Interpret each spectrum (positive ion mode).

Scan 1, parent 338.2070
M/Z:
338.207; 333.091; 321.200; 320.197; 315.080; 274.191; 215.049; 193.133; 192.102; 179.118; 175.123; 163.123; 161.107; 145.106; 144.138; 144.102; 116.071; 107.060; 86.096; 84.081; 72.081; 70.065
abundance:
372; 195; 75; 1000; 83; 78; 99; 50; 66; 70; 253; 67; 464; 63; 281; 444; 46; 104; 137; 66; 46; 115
Ion C17H28N3O4+, likely [M+H]+ of C17H27N3O4; structure open. Likely class: Carboxylic acids and derivatives. Estimated probability 0.79. Retention time: 2.8 min.
Fragment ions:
- 70.065 C4H8N+
- 72.081 C4H10N+
- 84.081 C5H10N+
- 86.096 C5H12N+
- 107.060 C6H7N2+
- 116.071 C5H10NO2+
- 144.102 C7H14NO2+ (C10H14N2O2 lost)
- 144.138 C8H18NO+ (C9H10N2O3 lost)
- 161.107 C10H13N2+ (C7H15NO4 lost)
- 163.123 C10H15N2+ (C7H13NO4 lost)
- 175.123 C11H15N2+ (C6H13NO4 lost)
- 179.118 C10H15N2O+ (C7H13NO3 lost)
- 192.102 C11H14NO2+ (C6H14N2O2 lost)
- 193.133 C11H17N2O+ (C6H11NO3 lost)
- 274.191 C16H24N3O+ (CH2O2 + H2O lost)
- 320.197 C17H26N3O3+ (H2O lost)
- 338.207 precursor

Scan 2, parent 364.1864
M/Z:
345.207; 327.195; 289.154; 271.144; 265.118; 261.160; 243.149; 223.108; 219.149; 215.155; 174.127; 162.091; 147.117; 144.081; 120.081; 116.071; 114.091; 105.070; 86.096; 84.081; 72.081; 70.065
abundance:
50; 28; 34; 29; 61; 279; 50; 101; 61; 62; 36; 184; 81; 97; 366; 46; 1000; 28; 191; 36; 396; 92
Ion C18H26N3O5+, likely [M+H]+ of C18H25N3O5; structure open. Estimated probability 0.96. Retention time: 2.9 min.
Fragment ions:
- 70.065 C4H8N+
- 72.081 C4H10N+
- 86.096 C5H12N+
- 114.091 C6H12NO+
- 116.071 C5H10NO2+
- 120.081 C8H10N+
- 144.081 C10H10N+
- 147.117 C11H15+
- 162.091 C10H12NO+
- 215.155 C14H19N2+ (C4H7NO5 lost)
- 219.149 C13H19N2O+ (C5H7NO4 lost)
- 223.108 C11H15N2O3+ (C7H11NO2 lost)
- 243.149 C15H19N2O+ (C3H7NO4 lost)
- 261.160 C15H21N2O2+ (C3H5NO3 lost)
- 265.118 C13H17N2O4+ (C5H9NO lost)

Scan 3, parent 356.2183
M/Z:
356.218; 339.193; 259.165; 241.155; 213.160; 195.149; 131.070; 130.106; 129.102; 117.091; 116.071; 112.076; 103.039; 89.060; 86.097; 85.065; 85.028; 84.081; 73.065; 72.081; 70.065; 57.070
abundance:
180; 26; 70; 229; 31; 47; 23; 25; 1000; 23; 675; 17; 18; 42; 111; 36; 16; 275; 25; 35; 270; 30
Ion C17H30N3O5+, likely [M+H]+ of C17H29N3O5; structure open. Estimated probability 1.00. Retention time: 2.9 min.
Fragment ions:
- 70.065 C4H8N+
- 84.081 C5H10N+
- 86.097 C5H12N+
- 116.071 C5H10NO2+
- 129.102 C6H13N2O+
- 195.149 C11H19N2O+ (C6H11NO4 lost)
- 241.155 C12H21N2O3+ (C5H9NO2 lost)
- 259.165 C12H23N2O4+ (C5H7NO lost)
- 356.218 precursor

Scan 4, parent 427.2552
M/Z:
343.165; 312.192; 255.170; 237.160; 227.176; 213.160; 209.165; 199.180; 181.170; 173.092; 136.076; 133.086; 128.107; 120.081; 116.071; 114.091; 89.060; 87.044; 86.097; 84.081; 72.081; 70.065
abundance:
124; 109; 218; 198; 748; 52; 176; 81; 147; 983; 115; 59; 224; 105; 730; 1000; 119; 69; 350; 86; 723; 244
Ion C20H35N4O6+, likely [M+H]+ of C20H34N4O6; structure open. Likely class: Polypeptides. Estimated probability 0.99. Retention time: 2.9 min.
Fragment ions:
- 70.065 C4H8N+
- 72.081 C4H10N+
- 84.081 C5H10N+
- 86.097 C5H12N+
- 87.044 C4H7O2+
- 89.060 C4H9O2+
- 114.091 C6H12NO+
- 116.071 C5H10NO2+
- 120.081 C8H10N+
- 128.107 C7H14NO+
- 133.086 C6H13O3+
- 136.076 C8H10NO+
- 173.092 C7H13N2O3+
- 181.170 C11H21N2+
- 199.180 C11H23N2O+
- 209.165 C12H21N2O+
- 213.160 C11H21N2O2+
- 227.176 C12H23N2O2+
- 237.160 C13H21N2O2+ (C7H14N2O4 lost)
- 255.170 C13H23N2O3+ (C7H12N2O3 lost)
- 312.192 C15H26N3O4+ (C5H9NO2 lost)

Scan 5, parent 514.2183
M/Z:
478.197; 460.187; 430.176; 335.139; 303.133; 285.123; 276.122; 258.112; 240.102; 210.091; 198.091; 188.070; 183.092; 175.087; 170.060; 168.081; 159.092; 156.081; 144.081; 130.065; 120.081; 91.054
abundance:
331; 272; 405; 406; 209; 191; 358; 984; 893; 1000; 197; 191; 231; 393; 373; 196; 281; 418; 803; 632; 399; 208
Ion C26H32N3O8+, likely [M+H]+ of C26H31N3O8; structure open. Estimated probability 0.99. Retention time: 3.0 min.
Fragment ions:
- 91.054 C7H7+
- 120.081 C8H10N+
- 130.065 C9H8N+
- 144.081 C10H10N+
- 156.081 C11H10N+
- 159.092 C10H11N2+
- 168.081 C12H10N+
- 170.060 C11H8NO+
- 175.087 C10H11N2O+
- 183.092 C12H11N2+
- 188.070 C11H10NO2+
- 198.091 C13H12NO+
- 210.091 C14H12NO+
- 240.102 C15H14NO2+
- 258.112 C15H16NO3+
- 276.122 C15H18NO4+
- 285.123 C16H17N2O3+
- 303.133 C16H19N2O4+
- 335.139 C20H19N2O3+ (C6H13NO5 lost)
- 430.176 C25H24N3O4+ (CH8O4 lost)
- 460.187 C26H26N3O5+ (3 H2O lost)
- 478.197 C26H28N3O6+ (2 H2O lost)

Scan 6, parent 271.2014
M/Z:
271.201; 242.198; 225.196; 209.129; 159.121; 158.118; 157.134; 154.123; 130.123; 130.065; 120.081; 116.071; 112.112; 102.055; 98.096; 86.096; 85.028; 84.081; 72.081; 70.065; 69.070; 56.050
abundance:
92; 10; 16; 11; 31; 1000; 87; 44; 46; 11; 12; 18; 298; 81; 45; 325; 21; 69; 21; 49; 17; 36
Ion C14H27N2O3+, likely [M+H]+ of C14H26N2O3; structure open. Likely class: Carboxylic acids and derivatives. Estimated probability 0.96. Retention time: 3.0 min.
Chance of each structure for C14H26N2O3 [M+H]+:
- CC(C)CC(NC(C)C(=O)NC1CCCC1)C(=O)O: 0.45
- CC(C)CC(NC(C)C(=O)N1CCCCC1)C(=O)O: 0.19
- other: 0.36
Fragment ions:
- 70.065 C4H8N+
- 84.081 C5H10N+ (C9H17NO3 lost)
- 86.096 C5H12N+ (C9H15NO3 lost)
- 98.096 C6H12N+ (C8H15NO3 lost)
- 102.055 C4H8NO2+ (C10H19NO lost)
- 112.112 C7H14N+ (C7H13NO3 lost)
- 130.123 C7H16NO+ (C7H11NO2 lost)
- 154.123 C9H16NO+ (C5H11NO2 lost)
- 157.134 C8H17N2O+ (C6H10O2 lost)
- 158.118 C8H16NO2+ (C6H11NO lost)
- 271.201 precursor

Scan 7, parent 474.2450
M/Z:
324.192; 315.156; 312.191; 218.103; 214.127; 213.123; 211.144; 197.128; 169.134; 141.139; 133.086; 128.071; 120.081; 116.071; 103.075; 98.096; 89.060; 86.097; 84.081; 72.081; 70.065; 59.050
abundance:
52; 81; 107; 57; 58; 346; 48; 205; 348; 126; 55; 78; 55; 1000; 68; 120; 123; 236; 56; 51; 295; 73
Ion C21H36N3O9+, likely [M+H]+ of C21H35N3O9; structure open. Estimated probability 0.94. Retention time: 3.0 min.
Fragment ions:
- 59.050 C3H7O+
- 70.065 C4H8N+
- 72.081 C4H10N+
- 84.081 C5H10N+
- 86.097 C5H12N+
- 89.060 C4H9O2+
- 98.096 C6H12N+
- 103.075 C5H11O2+
- 116.071 C5H10NO2+
- 120.081 C8H10N+
- 128.071 C6H10NO2+
- 133.086 C6H13O3+
- 141.139 C8H17N2+
- 169.134 C9H17N2O+
- 197.128 C10H17N2O2+
- 211.144 C11H19N2O2+
- 213.123 C10H17N2O3+
- 218.103 C9H16NO5+
- 312.191 C15H26N3O4+ (C6H10O5 lost)
- 315.156 C14H23N2O6+ (C7H13NO3 lost)
- 324.192 C16H26N3O4+ (C5H10O5 lost)

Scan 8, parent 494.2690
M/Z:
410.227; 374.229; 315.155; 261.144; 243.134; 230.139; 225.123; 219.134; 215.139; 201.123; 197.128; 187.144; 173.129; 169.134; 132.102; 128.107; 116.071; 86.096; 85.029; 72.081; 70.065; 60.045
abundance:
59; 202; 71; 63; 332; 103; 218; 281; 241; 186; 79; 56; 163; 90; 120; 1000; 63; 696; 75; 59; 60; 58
Ion C21H40N3O10+, likely [M+H]+ of C21H39N3O10; structure open. Estimated probability 0.98. Retention time: 3.0 min.
Fragment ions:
- 60.045 C2H6NO+
- 70.065 C4H8N+
- 72.081 C4H10N+
- 85.029 C4H5O2+
- 86.096 C5H12N+
- 116.071 C5H10NO2+
- 128.107 C7H14NO+
- 132.102 C6H14NO2+
- 169.134 C9H17N2O+
- 173.129 C8H17N2O2+
- 187.144 C9H19N2O2+
- 197.128 C10H17N2O2+
- 201.123 C9H17N2O3+
- 215.139 C10H19N2O3+
- 219.134 C9H19N2O4+
- 225.123 C11H17N2O3+
- 230.139 C11H20NO4+
- 243.134 C11H19N2O4+
- 261.144 C11H21N2O5+
- 315.155 C14H23N2O6+ (C7H17NO4 lost)
- 374.229 C17H32N3O6+ (C4H8O4 lost)
- 410.227 C20H32N3O6+ (CH8O4 lost)

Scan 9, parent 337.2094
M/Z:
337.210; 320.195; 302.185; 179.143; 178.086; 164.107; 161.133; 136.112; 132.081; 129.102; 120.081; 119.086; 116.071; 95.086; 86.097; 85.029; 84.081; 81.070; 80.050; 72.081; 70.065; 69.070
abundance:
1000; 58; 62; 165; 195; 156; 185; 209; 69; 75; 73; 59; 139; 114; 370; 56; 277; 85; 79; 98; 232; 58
Ion C16H30N2NaO4+, likely [M+Na]+ of C16H30N2O4; structure open. Likely class: Fatty Acyls. Another ion of the same compound would help confirm this. Estimated probability 0.92. Retention time: 3.3 min.
Fragment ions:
- 69.070 C5H9+
- 70.065 C4H8N+
- 72.081 C4H10N+
- 80.050 C5H6N+
- 81.070 C6H9+
- 84.081 C5H10N+
- 85.029 C4H5O2+
- 86.097 C5H12N+
- 95.086 C7H11+
- 116.071 C5H10NO2+
- 119.086 C9H11+
- 120.081 C8H10N+
- 129.102 C6H13N2O+
- 132.081 C9H10N+
- 136.112 C9H14N+
- 161.133 C12H17+ (C4H13N2NaO4 lost)
- 164.107 C10H14NO+ (C6H16NNaO3 lost)
- 178.086 C10H12NO2+ (C6H18NNaO2 lost)
- 179.143 C12H19O+ (C4H11N2NaO3 lost)
- 337.210 precursor

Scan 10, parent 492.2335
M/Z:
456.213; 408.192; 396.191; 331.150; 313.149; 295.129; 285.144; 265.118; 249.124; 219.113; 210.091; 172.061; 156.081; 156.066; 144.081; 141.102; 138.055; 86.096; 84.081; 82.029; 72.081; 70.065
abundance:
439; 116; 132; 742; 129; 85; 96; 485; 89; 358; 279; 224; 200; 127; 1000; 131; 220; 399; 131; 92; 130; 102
Ion C24H34N3O8+, likely [M+H]+ of C24H33N3O8; structure open. Likely class: Carboxylic acids and derivatives. Estimated probability 0.92. Retention time: 3.3 min.
Fragment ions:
- 70.065 C4H8N+
- 72.081 C4H10N+
- 82.029 C4H4NO+
- 84.081 C5H10N+
- 86.096 C5H12N+
- 138.055 C7H8NO2+
- 141.102 C7H13N2O+
- 144.081 C10H10N+
- 156.066 C7H10NO3+
- 156.081 C11H10N+
- 172.061 C7H10NO4+
- 210.091 C14H12NO+
- 219.113 C12H15N2O2+
- 249.124 C13H17N2O3+
- 265.118 C13H17N2O4+
- 285.144 C13H21N2O5+
- 295.129 C14H19N2O5+ (C10H15NO3 lost)
- 331.150 C14H23N2O7+ (C10H11NO lost)
- 396.191 C22H26N3O4+ (C2H8O4 lost)
- 408.192 C23H26N3O4+ (CH8O4 lost)
- 456.213 C24H30N3O6+ (2 H2O lost)

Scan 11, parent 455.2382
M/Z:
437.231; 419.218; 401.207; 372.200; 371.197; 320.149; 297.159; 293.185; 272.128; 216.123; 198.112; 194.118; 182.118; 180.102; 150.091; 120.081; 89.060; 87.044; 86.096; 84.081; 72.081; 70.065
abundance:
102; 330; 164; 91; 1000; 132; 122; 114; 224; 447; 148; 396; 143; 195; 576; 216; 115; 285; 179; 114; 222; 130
Ion C22H35N2O8+, likely [M+H]+ of C22H34N2O8; structure open. Likely class: Carboxylic acids and derivatives. Estimated probability 0.97. Retention time: 3.3 min.
Fragment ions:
- 70.065 C4H8N+
- 72.081 C4H10N+
- 84.081 C5H10N+
- 86.096 C5H12N+
- 87.044 C4H7O2+
- 89.060 C4H9O2+
- 120.081 C8H10N+
- 150.091 C9H12NO+
- 180.102 C10H14NO2+
- 182.118 C10H16NO2+
- 194.118 C11H16NO2+
- 198.112 C10H16NO3+
- 216.123 C10H18NO4+
- 293.185 C16H25N2O3+ (C6H10O5 lost)
- 320.149 C17H22NO5+ (C5H13NO3 lost)
- 371.197 C21H27N2O4+ (CH8O4 lost)
- 401.207 C22H29N2O5+ (3 H2O lost)
- 419.218 C22H31N2O6+ (2 H2O lost)

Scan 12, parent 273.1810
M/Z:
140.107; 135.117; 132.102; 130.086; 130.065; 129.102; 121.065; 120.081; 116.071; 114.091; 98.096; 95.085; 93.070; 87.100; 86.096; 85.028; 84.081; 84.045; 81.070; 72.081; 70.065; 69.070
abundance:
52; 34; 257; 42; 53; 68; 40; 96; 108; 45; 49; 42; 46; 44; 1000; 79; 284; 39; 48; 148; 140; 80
Ion C13H25N2O4+, likely [M+H]+ of C13H24N2O4; structure open. Estimated probability 0.94. Retention time: 3.4 min.
Fragment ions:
- 69.070 C5H9+
- 70.065 C4H8N+
- 72.081 C4H10N+
- 81.070 C6H9+ (C7H16N2O4 lost)
- 84.081 C5H10N+ (C8H15NO4 lost)
- 85.028 C4H5O2+ (C9H20N2O2 lost)
- 86.096 C5H12N+ (C8H13NO4 lost)
- 93.070 C7H9+ (C6H16N2O4 lost)
- 95.085 C7H11+ (C6H14N2O4 lost)
- 98.096 C6H12N+ (C7H13NO4 lost)
- 114.091 C6H12NO+ (C7H13NO3 lost)
- 116.071 C5H10NO2+ (C8H15NO2 lost)
- 120.081 C8H10N+ (C5H15NO4 lost)
- 129.102 C6H13N2O+ (C7H12O3 lost)
- 130.065 C9H8N+ (C4H17NO4 lost)
- 130.086 C6H12NO2+ (C7H13NO2 lost)
- 132.102 C6H14NO2+ (C7H11NO2 lost)
- 140.107 C8H14NO+ (C5H11NO3 lost)

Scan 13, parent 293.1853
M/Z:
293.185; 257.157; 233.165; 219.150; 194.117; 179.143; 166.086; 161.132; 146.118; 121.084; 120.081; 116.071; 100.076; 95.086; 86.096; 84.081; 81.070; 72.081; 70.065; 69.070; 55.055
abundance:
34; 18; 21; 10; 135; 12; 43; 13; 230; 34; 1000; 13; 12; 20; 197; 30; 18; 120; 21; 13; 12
Ion C16H25N2O3+, likely [M+H]+ of C16H24N2O3; structure open. Likely class: Carboxylic acids and derivatives. Estimated probability 0.96. Retention time: 3.5 min.
Chance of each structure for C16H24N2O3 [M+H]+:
- COC(=O)C(CC(C)C)NC(=O)C(N)Cc1ccccc1: 0.46
- COC(=O)C(Cc1ccccc1)NC(=O)C(N)CC(C)C: 0.07
- CCC(C)C(NC(=O)C(N)Cc1ccccc1)C(=O)OC (in silico): 0.03
- other: 0.44
Fragment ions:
- 72.081 C4H10N+
- 86.096 C5H12N+
- 120.081 C8H10N+ (C8H15NO3 lost)
- 146.118 C7H16NO2+ (C9H9NO lost)
- 166.086 C9H12NO2+ (C7H13NO lost)
- 194.117 C11H16NO2+ (C5H9NO lost)
- 293.185 precursor

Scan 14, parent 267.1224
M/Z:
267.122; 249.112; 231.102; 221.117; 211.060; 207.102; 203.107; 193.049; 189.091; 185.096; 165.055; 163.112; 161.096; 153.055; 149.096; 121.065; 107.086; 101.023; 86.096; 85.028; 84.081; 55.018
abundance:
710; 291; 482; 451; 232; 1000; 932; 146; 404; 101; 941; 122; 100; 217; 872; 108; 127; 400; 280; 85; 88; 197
Formula only (level 4): ion C14H19O5+; adduct uncertain. Retention time: 3.6 min.
Fragment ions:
- 55.018 C3H3O+
- 85.028 C4H5O2+ (C10H14O3 lost)
- 101.023 C4H5O3+ (C10H14O2 lost)
- 107.086 C8H11+ (C6H8O5 lost)
- 121.065 C8H9O+ (C6H10O4 lost)
- 149.096 C10H13O+ (C4H6O4 lost)
- 153.055 C8H9O3+ (C6H10O2 lost)
- 161.096 C11H13O+ (C3H6O4 lost)
- 163.112 C11H15O+ (C3H4O4 lost)
- 165.055 C9H9O3+ (C5H10O2 lost)
- 185.096 C13H13O+ (CH6O4 lost)
- 189.091 C12H13O2+ (C2H6O3 lost)
- 193.049 C10H9O4+ (C4H10O lost)
- 203.107 C13H15O2+ (CH2O2 + H2O lost)
- 207.102 C12H15O3+ (C2H4O2 lost)
- 211.060 C10H11O5+ (C4H8 lost)
- 221.117 C13H17O3+ (CH2O2 lost)
- 231.102 C14H15O3+ (2 H2O lost)
- 249.112 C14H17O4+ (H2O lost)
- 267.122 precursor

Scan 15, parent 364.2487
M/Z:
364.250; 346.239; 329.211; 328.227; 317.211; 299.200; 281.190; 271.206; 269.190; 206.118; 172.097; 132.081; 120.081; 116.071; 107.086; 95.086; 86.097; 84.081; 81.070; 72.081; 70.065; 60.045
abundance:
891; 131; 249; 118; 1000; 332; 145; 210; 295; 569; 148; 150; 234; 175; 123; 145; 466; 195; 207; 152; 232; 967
The ion is C21H34NO4+. Estimated probability 0.96. Retention time: 3.8 min.
Fragment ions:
- 60.045 C2H6NO+
- 70.065 C4H8N+
- 72.081 C4H10N+
- 81.070 C6H9+
- 84.081 C5H10N+
- 86.097 C5H12N+
- 95.086 C7H11+
- 107.086 C8H11+
- 116.071 C5H10NO2+
- 120.081 C8H10N+
- 132.081 C9H10N+
- 172.097 C8H14NO3+ (C13H20O lost)
- 206.118 C12H16NO2+ (C9H18O2 lost)
- 269.190 C19H25O+ (C2H9NO3 lost)
- 271.206 C19H27O+ (C2H7NO3 lost)
- 281.190 C20H25O+ (CH9NO3 lost)
- 299.200 C20H27O2+ (CH7NO2 lost)
- 317.211 C20H29O3+ (CH5NO lost)
- 328.227 C21H30NO2+ (2 H2O lost)
- 329.211 C21H29O3+ (H2O + NH3 lost)
- 346.239 C21H32NO3+ (H2O lost)
- 364.250 precursor

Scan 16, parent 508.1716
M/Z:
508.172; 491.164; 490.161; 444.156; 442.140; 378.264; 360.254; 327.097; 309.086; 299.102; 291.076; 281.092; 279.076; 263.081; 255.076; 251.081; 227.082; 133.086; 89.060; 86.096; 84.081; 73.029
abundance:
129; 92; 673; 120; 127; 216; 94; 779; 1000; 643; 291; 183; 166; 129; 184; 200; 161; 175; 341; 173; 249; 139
Ion C26H26N3O8+, likely [M+H]+ of C26H25N3O8; structure open. Estimated probability 0.94. Retention time: 3.9 min.
Fragment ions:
- 73.029 C3H5O2+
- 84.081 C5H10N+
- 86.096 C5H12N+
- 89.060 C4H9O2+
- 133.086 C6H13O3+
- 227.082 C13H11N2O2+
- 251.081 C15H11N2O2+
- 255.076 C14H11N2O3+
- 263.081 C16H11N2O2+
- 279.076 C16H11N2O3+
- 281.092 C16H13N2O3+
- 291.076 C17H11N2O3+
- 299.102 C16H15N2O4+
- 309.086 C17H13N2O4+ (C9H13NO4 lost)
- 327.097 C17H15N2O5+ (C9H11NO3 lost)
- 442.140 C25H20N3O5+ (CH6O3 lost)
- 444.156 C25H22N3O5+ (CH2O2 + H2O lost)
- 490.161 C26H24N3O7+ (H2O lost)
- 508.172 precursor

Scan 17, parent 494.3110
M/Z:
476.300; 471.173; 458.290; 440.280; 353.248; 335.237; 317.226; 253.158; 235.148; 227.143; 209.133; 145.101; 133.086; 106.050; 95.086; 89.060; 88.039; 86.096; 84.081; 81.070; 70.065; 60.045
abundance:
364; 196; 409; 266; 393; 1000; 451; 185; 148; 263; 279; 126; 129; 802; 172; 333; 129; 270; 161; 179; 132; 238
Ion C27H44NO7+, likely [M+H]+ of C27H43NO7; structure open. Likely class: Steroids and steroid derivatives. Estimated probability 0.95. Retention time: 4.0 min.
Chance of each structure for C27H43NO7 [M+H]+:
- CC(CCC(=O)NC(CO)C(=O)O)C1CCC2C3C(=O)CC4CC(O)CCC4(C)C3CC(O)C12C (in silico): 0.11
- CC(CCC(=O)NC(CO)C(=O)O)C1CCC2C3C(=O)C(O)C4CC(O)CCC4(C)C3CCC12C (in silico): 0.03
- other: 0.86
Fragment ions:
- 60.045 C2H6NO+
- 70.065 C4H8N+
- 81.070 C6H9+
- 84.081 C5H10N+
- 86.096 C5H12N+
- 88.039 C3H6NO2+
- 95.086 C7H11+
- 106.050 C3H8NO3+
- 145.101 C11H13+
- 209.133 C16H17+
- 227.143 C16H19O+
- 235.148 C18H19+
- 253.158 C18H21O+
- 317.226 C24H29+ (C3H15NO7 lost)
- 335.237 C24H31O+ (C3H13NO6 lost)
- 353.248 C24H33O2+ (C3H11NO5 lost)
- 440.280 C27H38NO4+ (3 H2O lost)
- 458.290 C27H40NO5+ (2 H2O lost)
- 476.300 C27H42NO6+ (H2O lost)

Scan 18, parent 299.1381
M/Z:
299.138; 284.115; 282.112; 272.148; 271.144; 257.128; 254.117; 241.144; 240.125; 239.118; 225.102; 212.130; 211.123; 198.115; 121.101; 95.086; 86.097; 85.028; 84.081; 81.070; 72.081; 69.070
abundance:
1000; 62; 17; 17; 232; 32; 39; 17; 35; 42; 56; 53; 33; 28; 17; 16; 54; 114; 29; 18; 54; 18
The ion is C17H19N2O3+. Estimated probability 0.97. Retention time: 4.1 min.
Fragment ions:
- 69.070 C5H9+
- 72.081 C4H10N+
- 81.070 C6H9+
- 84.081 C5H10N+
- 85.028 C4H5O2+
- 86.097 C5H12N+
- 95.086 C7H11+
- 121.101 C9H13+ (C8H6N2O3 lost)
- 198.115 C13H14N2+•
- 211.123 C14H15N2+ (C3H4O3 lost)
- 212.130 C14H16N2+•
- 225.102 C14H13N2O+ (C3H6O2 lost)
- 239.118 C15H15N2O+ (C2H4O2 lost)
- 240.125 C15H16N2O+•
- 254.117 C16H16NO2+ (CH3NO lost)
- 257.128 C15H17N2O2+ (C2H2O lost)
- 271.144 C16H19N2O2+ (CO lost)
- 282.112 C17H16NO3+ (NH3 lost)
- 284.115 C16H16N2O3+•
- 299.138 precursor

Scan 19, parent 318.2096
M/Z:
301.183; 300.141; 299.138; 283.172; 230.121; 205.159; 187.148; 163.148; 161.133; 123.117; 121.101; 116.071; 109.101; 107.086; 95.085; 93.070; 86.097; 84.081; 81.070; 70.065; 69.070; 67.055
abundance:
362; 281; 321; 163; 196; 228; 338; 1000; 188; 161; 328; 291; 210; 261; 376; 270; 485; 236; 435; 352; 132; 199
The ion is C16H32NO3S+. Estimated probability 0.91. Retention time: 4.1 min.
Fragment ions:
- 67.055 C5H7+
- 69.070 C5H9+
- 81.070 C6H9+
- 93.070 C7H9+
- 95.085 C7H11+
- 107.086 C8H11+
- 109.101 C8H13+
- 121.101 C9H13+ (C7H19NO3S lost)
- 123.117 C9H15+ (C7H17NO3S lost)
- 161.133 C12H17+ (C4H15NO3S lost)
- 163.148 C12H19+ (C4H13NO3S lost)
- 187.148 C14H19+ (C2H13NO3S lost)
- 205.159 C14H21O+ (C2H11NO2S lost)
- 230.121 C11H20NO2S+ (C5H12O lost)
- 283.172 C16H27O2S+ (H2O + NH3 lost)
- 301.183 C16H29O3S+ (NH3 lost)

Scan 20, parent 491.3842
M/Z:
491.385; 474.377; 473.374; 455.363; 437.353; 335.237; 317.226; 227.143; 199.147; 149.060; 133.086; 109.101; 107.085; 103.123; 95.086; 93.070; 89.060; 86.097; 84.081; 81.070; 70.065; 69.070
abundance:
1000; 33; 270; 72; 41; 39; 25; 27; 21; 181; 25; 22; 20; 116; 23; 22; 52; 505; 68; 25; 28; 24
Ion C29H51N2O4+, likely [M+H]+ of C29H50N2O4; structure open. Likely class: Steroids and steroid derivatives. Estimated probability 0.88. Retention time: 4.1 min.
Chance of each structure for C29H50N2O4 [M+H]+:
- CC(CCC(=O)NCCCCCN)C1CCC2C3C(=O)CC4CC(O)CCC4(C)C3CC(O)C12C (in silico): 0.20
- other: 0.80
Fragment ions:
- 69.070 C5H9+
- 70.065 C4H8N+
- 81.070 C6H9+
- 84.081 C5H10N+
- 86.097 C5H12N+
- 93.070 C7H9+
- 95.086 C7H11+
- 103.123 C5H15N2+
- 107.085 C8H11+
- 109.101 C8H13+
- 149.060 C9H9O2+
- 199.147 C15H19+
- 227.143 C16H19O+
- 437.353 C29H45N2O+ (3 H2O lost)
- 455.363 C29H47N2O2+ (2 H2O lost)
- 473.374 C29H49N2O3+ (H2O lost)
- 491.385 precursor

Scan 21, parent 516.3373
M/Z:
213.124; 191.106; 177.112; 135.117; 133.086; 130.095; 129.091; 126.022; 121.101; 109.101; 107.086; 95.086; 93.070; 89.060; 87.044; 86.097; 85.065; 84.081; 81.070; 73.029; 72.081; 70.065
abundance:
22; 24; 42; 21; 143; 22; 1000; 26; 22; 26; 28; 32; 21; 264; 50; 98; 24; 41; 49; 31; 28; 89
Ion C23H50NO11+, likely [M+NH4]+ of C23H46O11; structure open. Estimated probability 0.93. Retention time: 4.1 min.
Fragment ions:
- 81.070 C6H9+
- 87.044 C4H7O2+
- 89.060 C4H9O2+
- 129.091 C7H13O2+
- 133.086 C6H13O3+
- 177.112 C8H17O4+

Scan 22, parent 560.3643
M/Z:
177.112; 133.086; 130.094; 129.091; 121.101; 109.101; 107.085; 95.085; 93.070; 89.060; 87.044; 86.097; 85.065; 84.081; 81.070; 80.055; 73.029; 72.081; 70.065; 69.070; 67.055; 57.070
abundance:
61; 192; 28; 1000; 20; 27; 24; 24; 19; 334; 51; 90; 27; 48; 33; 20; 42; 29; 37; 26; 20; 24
Ion C25H54NO12+, likely [M+NH4]+ of C25H50O12; structure open. Estimated probability 0.94. Retention time: 4.2 min.
Chance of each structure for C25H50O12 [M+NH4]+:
- CCC(C)C(=O)OCCOCCOCCOCCOCCOCCOCCOCCOCCOCCO: 0.19
- CCCCC(=O)OCCOCCOCCOCCOCCOCCOCCOCCOCCOCCO (in silico): 0.07
- CC(C)CC(=O)OCCOCCOCCOCCOCCOCCOCCOCCOCCOCCO (in silico): 0.05
- other: 0.69
Fragment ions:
- 73.029 C3H5O2+
- 87.044 C4H7O2+
- 89.060 C4H9O2+
- 129.091 C7H13O2+
- 133.086 C6H13O3+
- 177.112 C8H17O4+

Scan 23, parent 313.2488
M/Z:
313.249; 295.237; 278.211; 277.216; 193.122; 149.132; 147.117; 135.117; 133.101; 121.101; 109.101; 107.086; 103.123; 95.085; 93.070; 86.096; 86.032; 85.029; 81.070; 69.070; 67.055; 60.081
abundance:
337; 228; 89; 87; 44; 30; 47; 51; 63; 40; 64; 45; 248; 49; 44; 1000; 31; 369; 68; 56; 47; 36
The ion is C17H33N2O3+. Estimated probability 0.98. Retention time: 4.2 min.
Fragment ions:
- 67.055 C5H7+
- 69.070 C5H9+
- 81.070 C6H9+
- 85.029 C4H5O2+
- 86.096 C5H12N+
- 93.070 C7H9+
- 95.085 C7H11+
- 103.123 C5H15N2+
- 107.086 C8H11+
- 109.101 C8H13+
- 133.101 C10H13+ (C7H20N2O3 lost)
- 135.117 C10H15+ (C7H18N2O3 lost)
- 147.117 C11H15+ (C6H18N2O3 lost)
- 278.211 C17H28NO2+ (H2O + NH3 lost)
- 295.237 C17H31N2O2+ (H2O lost)
- 313.249 precursor

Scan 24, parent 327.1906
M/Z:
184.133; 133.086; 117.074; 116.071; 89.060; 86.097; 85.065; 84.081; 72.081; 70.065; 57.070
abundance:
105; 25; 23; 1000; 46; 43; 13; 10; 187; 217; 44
Ion C16H27N2O5+, likely [M+H]+ of C16H26N2O5; structure open. Estimated probability 0.99. Retention time: 4.3 min.
Chance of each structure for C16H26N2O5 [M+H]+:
- CC(C)CC(=O)C(=O)NC(C(=O)N1CCCC1C(=O)O)C(C)C (in silico): 0.07
- CCC(C)C(=O)C(=O)NC(C(=O)N1CCCC1C(=O)O)C(C)C (in silico): 0.05
- other: 0.88
Fragment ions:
- 57.070 C4H9+
- 70.065 C4H8N+
- 72.081 C4H10N+
- 86.097 C5H12N+
- 89.060 C4H9O2+
- 116.071 C5H10NO2+
- 184.133 C10H18NO2+ (C6H9NO3 lost)

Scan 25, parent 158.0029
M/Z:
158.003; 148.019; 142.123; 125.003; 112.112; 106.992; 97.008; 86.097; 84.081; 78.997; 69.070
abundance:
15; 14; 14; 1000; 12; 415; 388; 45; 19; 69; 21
No annotation. Retention time: 4.3 min.

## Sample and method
Sample origin: Homo sapiens
Instrument: Q Exactive
Study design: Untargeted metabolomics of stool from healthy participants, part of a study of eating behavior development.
Material: stool
Clinical group: healthy
Extract: ethanol-water (9:1)
Method: C18 RP-UHPLC, Q Exactive, positive mode
Study: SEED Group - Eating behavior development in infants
